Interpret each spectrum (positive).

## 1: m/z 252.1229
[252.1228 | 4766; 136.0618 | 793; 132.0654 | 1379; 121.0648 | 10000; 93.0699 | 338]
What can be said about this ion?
Composition C13H18NO4+; not identified further. RT 28 s.
Peak assignments: 252.1228 precursor | 132.0654 C5H10NO3+ (loss of C8H8O) | 121.0648 C8H9O+ (loss of C5H9NO3)

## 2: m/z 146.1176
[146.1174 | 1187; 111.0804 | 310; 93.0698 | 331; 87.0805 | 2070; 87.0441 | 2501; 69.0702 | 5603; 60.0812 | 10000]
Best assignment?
Composition C7H16NO2+; not identified further. RT 18 s.
Peak assignments: 146.1174 precursor | 87.0805 C5H11O+ (loss of C2H5NO) | 87.0441 C4H7O2+ (loss of C3H9N) | 69.0702 C5H9+ (loss of C2H7NO2) | 60.0812 C3H10N+ (loss of C4H6O2)

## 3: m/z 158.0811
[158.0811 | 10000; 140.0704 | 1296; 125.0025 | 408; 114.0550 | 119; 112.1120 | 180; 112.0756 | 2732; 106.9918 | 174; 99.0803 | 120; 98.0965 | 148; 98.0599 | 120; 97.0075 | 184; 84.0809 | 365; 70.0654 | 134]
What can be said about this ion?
Ion C7H12NO3+, likely [M+H]+ of C7H11NO3; structure open. RT 27 s.
Peak assignments: 158.0811 precursor | 140.0704 C7H10NO2+ (loss of H2O) | 114.0550 C5H8NO2+ (loss of C2H4O) | 112.0756 C6H10NO+ (loss of CH2O2) | 99.0803 C6H11O+ (loss of CHNO2) | 98.0599 C5H8NO+ (loss of C2H4O2) | 84.0809 C5H10N+ (loss of C2H2O3) | 70.0654 C4H8N+ (loss of C3H4O3)

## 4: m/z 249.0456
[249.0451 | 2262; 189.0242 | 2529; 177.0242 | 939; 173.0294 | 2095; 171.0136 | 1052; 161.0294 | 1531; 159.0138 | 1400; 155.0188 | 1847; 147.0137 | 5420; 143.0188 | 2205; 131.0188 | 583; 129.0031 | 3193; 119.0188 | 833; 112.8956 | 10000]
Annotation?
Unknown. RT 17 s.

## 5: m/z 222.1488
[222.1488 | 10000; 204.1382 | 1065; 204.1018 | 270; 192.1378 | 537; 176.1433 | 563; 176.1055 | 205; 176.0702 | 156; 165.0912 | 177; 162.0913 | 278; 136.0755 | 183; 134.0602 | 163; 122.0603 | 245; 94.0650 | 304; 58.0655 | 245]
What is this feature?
Best ion formula, uncertain: C13H20NO2+. RT 33 s.
Peak assignments: 222.1488 precursor | 204.1382 C13H18NO+ (loss of H2O) | 192.1378 C12H18NO+ (loss of CH2O) | 176.1433 C12H18N+ (loss of CH2O2) | 165.0912 C10H13O2+ (loss of C3H7N) | 162.0913 C10H12NO+ (loss of C3H8O) | 136.0755 C8H10NO+ (loss of C5H10O) | 134.0602 C8H8NO+ (loss of C5H12O) | 122.0603 C7H8NO+ (loss of C6H12O) | 94.0650 C6H8N+ (loss of C7H12O2) | 58.0655 C3H8N+ (loss of C10H12O2)

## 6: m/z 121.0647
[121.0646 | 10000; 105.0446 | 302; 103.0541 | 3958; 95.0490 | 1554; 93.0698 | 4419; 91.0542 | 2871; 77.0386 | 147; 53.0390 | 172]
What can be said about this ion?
Composition C8H9O+; not identified further. RT 17 s.
Peak assignments: 121.0646 precursor | 103.0541 C8H7+ (loss of H2O) | 95.0490 C6H7O+ (loss of C2H2) | 93.0698 C7H9+ (loss of CO) | 91.0542 C7H7+ (loss of CH2O)

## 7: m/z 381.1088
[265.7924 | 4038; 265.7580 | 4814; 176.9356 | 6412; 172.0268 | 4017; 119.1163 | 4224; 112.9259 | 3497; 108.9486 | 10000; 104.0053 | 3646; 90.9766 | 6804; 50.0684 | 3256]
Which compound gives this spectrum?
Unassigned. RT 15 s.

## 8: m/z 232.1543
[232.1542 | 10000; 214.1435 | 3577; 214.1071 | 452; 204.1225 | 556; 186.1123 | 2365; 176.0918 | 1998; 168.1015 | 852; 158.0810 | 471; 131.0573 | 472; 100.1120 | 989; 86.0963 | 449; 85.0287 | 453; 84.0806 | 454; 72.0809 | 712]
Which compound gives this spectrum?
Composition C11H22NO4+; not identified further. RT 29 s.
Peak assignments: 232.1542 precursor | 214.1435 C11H20NO3+ (loss of H2O) | 204.1225 C9H18NO4+ (loss of C2H4) | 186.1123 C9H16NO3+ (loss of C2H6O) | 176.0918 C7H14NO4+ (loss of C4H8) | 168.1015 C9H14NO2+ (loss of C2H8O2) | 158.0810 C7H12NO3+ (loss of C4H10O) | 100.1120 C6H14N+ (loss of C5H8O4) | 86.0963 C5H12N+ (loss of C6H10O4) | 85.0287 C4H5O2+ (loss of C7H17NO2) | 84.0806 C5H10N+ (loss of C6H12O4) | 72.0809 C4H10N+ (loss of C7H12O4)

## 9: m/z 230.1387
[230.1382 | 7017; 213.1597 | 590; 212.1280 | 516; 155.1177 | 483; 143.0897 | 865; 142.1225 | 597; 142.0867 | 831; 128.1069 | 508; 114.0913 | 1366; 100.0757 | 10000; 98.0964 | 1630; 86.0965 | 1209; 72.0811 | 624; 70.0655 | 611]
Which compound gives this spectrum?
Composition C11H20NO4+; not identified further. RT 25 s.
Peak assignments: 230.1382 precursor | 212.1280 C11H18NO3+ (loss of H2O) | 142.1225 C8H16NO+ (loss of C3H4O3) | 142.0867 C7H12NO2+ (loss of C4H8O2) | 128.1069 C7H14NO+ (loss of C4H6O3) | 114.0913 C6H12NO+ (loss of C5H8O3) | 100.0757 C5H10NO+ (loss of C6H10O3) | 98.0964 C6H12N+ (loss of C5H8O4) | 86.0965 C5H12N+ (loss of C6H8O4) | 72.0811 C4H10N+ (loss of C7H10O4) | 70.0655 C4H8N+ (loss of C7H12O4)

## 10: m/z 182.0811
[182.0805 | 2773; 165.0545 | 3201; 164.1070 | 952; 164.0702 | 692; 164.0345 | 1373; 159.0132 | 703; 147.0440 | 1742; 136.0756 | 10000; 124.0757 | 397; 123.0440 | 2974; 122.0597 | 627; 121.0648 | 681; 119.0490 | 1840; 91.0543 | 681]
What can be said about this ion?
Formula C9H11NO3, ion [M+H]+. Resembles Tyrosine (NC(Cc1ccc(O)cc1)C(=O)O) but not peak for peak; possibly an isomer. Compound class: Organic acids and derivatives > Carboxylic acids and derivatives. RT 27 s.
Peak assignments: 182.0805 precursor | 165.0545 C9H9O3+ (loss of NH3) | 147.0440 C9H7O2+ (loss of H2O + NH3) | 136.0756 C8H10NO+ (loss of CH2O2) | 123.0440 C7H7O2+ (loss of C2H5NO) | 121.0648 C8H9O+ (loss of CH3NO2) | 119.0490 C8H7O+ (loss of CH5NO2) | 91.0543 C7H7+ (loss of C2H5NO3)

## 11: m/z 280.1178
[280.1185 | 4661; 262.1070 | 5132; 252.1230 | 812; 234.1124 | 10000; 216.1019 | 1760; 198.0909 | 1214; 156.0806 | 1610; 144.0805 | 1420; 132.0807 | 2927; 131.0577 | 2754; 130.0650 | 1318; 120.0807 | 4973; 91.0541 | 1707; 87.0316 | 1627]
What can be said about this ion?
Composition C14H18NO5+; not identified further. Likely class: Carboxylic acids and derivatives. RT 32 s.
Peak assignments: 280.1185 precursor | 262.1070 C14H16NO4+ (loss of H2O) | 252.1230 C13H18NO4+ (loss of CO) | 234.1124 C13H16NO3+ (loss of CH2O2) | 216.1019 C13H14NO2+ (loss of CH2O2 + H2O) | 198.0909 C13H12NO+ (loss of CH6O4) | 156.0806 C11H10N+ (loss of C3H8O5) | 144.0805 C10H10N+ (loss of C4H8O5) | 132.0807 C9H10N+ (loss of C5H8O5) | 130.0650 C9H8N+ (loss of C5H10O5) | 120.0807 C8H10N+ (loss of C6H8O5) | 91.0541 C7H7+ (loss of C7H11NO5)

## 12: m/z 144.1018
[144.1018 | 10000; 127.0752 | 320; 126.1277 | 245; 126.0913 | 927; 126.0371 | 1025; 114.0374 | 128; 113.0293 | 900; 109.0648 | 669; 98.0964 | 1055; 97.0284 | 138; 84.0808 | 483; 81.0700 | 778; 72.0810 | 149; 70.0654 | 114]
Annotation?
Composition C7H14NO2+; not identified further. RT 18 s.
Peak assignments: 144.1018 precursor | 127.0752 C7H11O2+ (loss of NH3) | 126.0913 C7H12NO+ (loss of H2O) | 109.0648 C7H9O+ (loss of H2O + NH3) | 98.0964 C6H12N+ (loss of CH2O2) | 84.0808 C5H10N+ (loss of C2H4O2) | 81.0700 C6H9+ (loss of CH5NO2) | 72.0810 C4H10N+ (loss of C3H4O2) | 70.0654 C4H8N+ (loss of C3H6O2)

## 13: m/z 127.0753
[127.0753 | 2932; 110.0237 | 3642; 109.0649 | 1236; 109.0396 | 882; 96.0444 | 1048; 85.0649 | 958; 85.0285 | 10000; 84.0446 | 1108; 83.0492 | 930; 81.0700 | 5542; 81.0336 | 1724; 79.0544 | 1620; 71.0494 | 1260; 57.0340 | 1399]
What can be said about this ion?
Composition C7H11O2+; not identified further. RT 33 s.
Peak assignments: 127.0753 precursor | 109.0649 C7H9O+ (loss of H2O) | 85.0649 C5H9O+ (loss of C2H2O) | 85.0285 C4H5O2+ (loss of C3H6) | 83.0492 C5H7O+ (loss of C2H4O) | 81.0700 C6H9+ (loss of CH2O2) | 81.0336 C5H5O+ (loss of C2H6O) | 79.0544 C6H7+ (loss of CH4O2) | 71.0494 C4H7O+ (loss of C3H4O) | 57.0340 C3H5O+ (loss of C4H6O)

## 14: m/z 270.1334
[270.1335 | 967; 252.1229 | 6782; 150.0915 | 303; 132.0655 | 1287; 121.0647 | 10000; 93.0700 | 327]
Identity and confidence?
Ion C13H20NO5+, likely [M+H]+ of C13H19NO5; structure open. RT 26 s.
Peak assignments: 270.1335 precursor | 252.1229 C13H18NO4+ (loss of H2O) | 132.0655 C5H10NO3+ (loss of C8H10O2) | 121.0647 C8H9O+ (loss of C5H11NO4)

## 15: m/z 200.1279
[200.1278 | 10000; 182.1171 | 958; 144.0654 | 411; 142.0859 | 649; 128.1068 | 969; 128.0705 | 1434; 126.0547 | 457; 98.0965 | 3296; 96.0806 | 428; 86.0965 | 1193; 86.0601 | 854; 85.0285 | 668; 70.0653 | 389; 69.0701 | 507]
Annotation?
Composition C10H18NO3+; not identified further. RT 24 s.
Peak assignments: 200.1278 precursor | 182.1171 C10H16NO2+ (loss of H2O) | 144.0654 C6H10NO3+ (loss of C4H8) | 142.0859 C7H12NO2+ (loss of C3H6O) | 128.1068 C7H14NO+ (loss of C3H4O2) | 128.0705 C6H10NO2+ (loss of C4H8O) | 126.0547 C6H8NO2+ (loss of C4H10O) | 98.0965 C6H12N+ (loss of C4H6O3) | 96.0806 C6H10N+ (loss of C4H8O3) | 86.0965 C5H12N+ (loss of C5H6O3) | 86.0601 C4H8NO+ (loss of C6H10O2) | 85.0285 C4H5O2+ (loss of C6H13NO) | 70.0653 C4H8N+ (loss of C6H10O3) | 69.0701 C5H9+ (loss of C5H9NO3)

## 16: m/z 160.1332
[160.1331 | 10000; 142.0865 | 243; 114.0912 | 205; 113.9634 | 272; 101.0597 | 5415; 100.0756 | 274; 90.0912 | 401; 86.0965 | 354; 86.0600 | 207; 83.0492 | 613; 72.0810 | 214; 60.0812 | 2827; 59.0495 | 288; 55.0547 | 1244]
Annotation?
Composition C8H18NO2+; not identified further. Likely class: Carboxylic acids and derivatives. RT 23 s.
Peak assignments: 160.1331 precursor | 101.0597 C5H9O2+ (loss of C3H9N) | 100.0756 C5H10NO+ (loss of C3H8O) | 90.0912 C4H12NO+ (loss of C4H6O) | 86.0965 C5H12N+ (loss of C3H6O2) | 83.0492 C5H7O+ (loss of C3H11NO) | 60.0812 C3H10N+ (loss of C5H8O2) | 59.0495 C3H7O+ (loss of C5H11NO) | 55.0547 C4H7+ (loss of C4H11NO2)

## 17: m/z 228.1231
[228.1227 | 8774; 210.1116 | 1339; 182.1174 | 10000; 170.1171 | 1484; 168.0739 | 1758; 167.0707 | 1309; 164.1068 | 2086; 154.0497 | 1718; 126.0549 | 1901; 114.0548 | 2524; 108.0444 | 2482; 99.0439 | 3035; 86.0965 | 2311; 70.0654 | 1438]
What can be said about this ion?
Composition C11H18NO4+; not identified further. RT 26 s.
Peak assignments: 228.1227 precursor | 210.1116 C11H16NO3+ (loss of H2O) | 182.1174 C10H16NO2+ (loss of CH2O2) | 170.1171 C9H16NO2+ (loss of C2H2O2) | 167.0707 C9H11O3+ (loss of C2H7NO) | 164.1068 C10H14NO+ (loss of CH2O2 + H2O) | 154.0497 C7H8NO3+ (loss of C4H10O) | 126.0549 C6H8NO2+ (loss of C5H10O2) | 114.0548 C5H8NO2+ (loss of C6H10O2) | 108.0444 C6H6NO+ (loss of C5H12O3) | 99.0439 C5H7O2+ (loss of C6H11NO2) | 86.0965 C5H12N+ (loss of C6H6O4) | 70.0654 C4H8N+ (loss of C7H10O4)

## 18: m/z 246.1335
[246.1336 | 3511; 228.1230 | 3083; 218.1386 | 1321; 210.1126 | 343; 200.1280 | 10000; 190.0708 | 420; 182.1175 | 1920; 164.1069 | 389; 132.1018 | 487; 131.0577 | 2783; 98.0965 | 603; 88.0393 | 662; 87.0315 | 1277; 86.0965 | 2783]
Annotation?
Composition C11H20NO5+; not identified further. Likely class: Carboxylic acids and derivatives. RT 25 s.
Peak assignments: 246.1336 precursor | 228.1230 C11H18NO4+ (loss of H2O) | 218.1386 C10H20NO4+ (loss of CO) | 200.1280 C10H18NO3+ (loss of CH2O2) | 190.0708 C7H12NO5+ (loss of C4H8) | 182.1175 C10H16NO2+ (loss of CH2O2 + H2O) | 132.1018 C6H14NO2+ (loss of C5H6O3) | 98.0965 C6H12N+ (loss of C5H8O5) | 88.0393 C3H6NO2+ (loss of C8H14O3) | 86.0965 C5H12N+ (loss of C6H8O5)

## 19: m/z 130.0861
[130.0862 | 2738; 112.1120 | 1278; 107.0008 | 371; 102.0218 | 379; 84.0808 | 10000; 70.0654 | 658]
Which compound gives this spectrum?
Ion C6H12NO2+, likely [M+H]+ of C6H11NO2; structure open. Likely class: Carboxylic acids and derivatives. RT 16 s.
Chance of each structure for C6H11NO2 [M+H]+: Pipecolic acid, O=C(O)C1CCCCN1 0.12 | cycloleucine, NC1(C(=O)O)CCCC1 0.05 | 2-iminohexanoic acid, CCCCC(=N)C(=O)O 0.03 | not listed 0.80
Peak assignments: 130.0862 precursor | 84.0808 C5H10N+ (loss of CH2O2) | 70.0654 C4H8N+ (loss of C2H4O2)

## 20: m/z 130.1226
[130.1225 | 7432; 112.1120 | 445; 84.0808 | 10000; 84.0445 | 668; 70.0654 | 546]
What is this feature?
Ion C7H16NO+, likely [M+H]+ of C7H15NO; structure open. RT 21 s.
Peak assignments: 130.1225 precursor | 112.1120 C7H14N+ (loss of H2O) | 84.0808 C5H10N+ (loss of C2H6O) | 70.0654 C4H8N+ (loss of C3H8O)

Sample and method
Source given for the study: environmental samples
Mass spectrometer: Q Exactive
Method: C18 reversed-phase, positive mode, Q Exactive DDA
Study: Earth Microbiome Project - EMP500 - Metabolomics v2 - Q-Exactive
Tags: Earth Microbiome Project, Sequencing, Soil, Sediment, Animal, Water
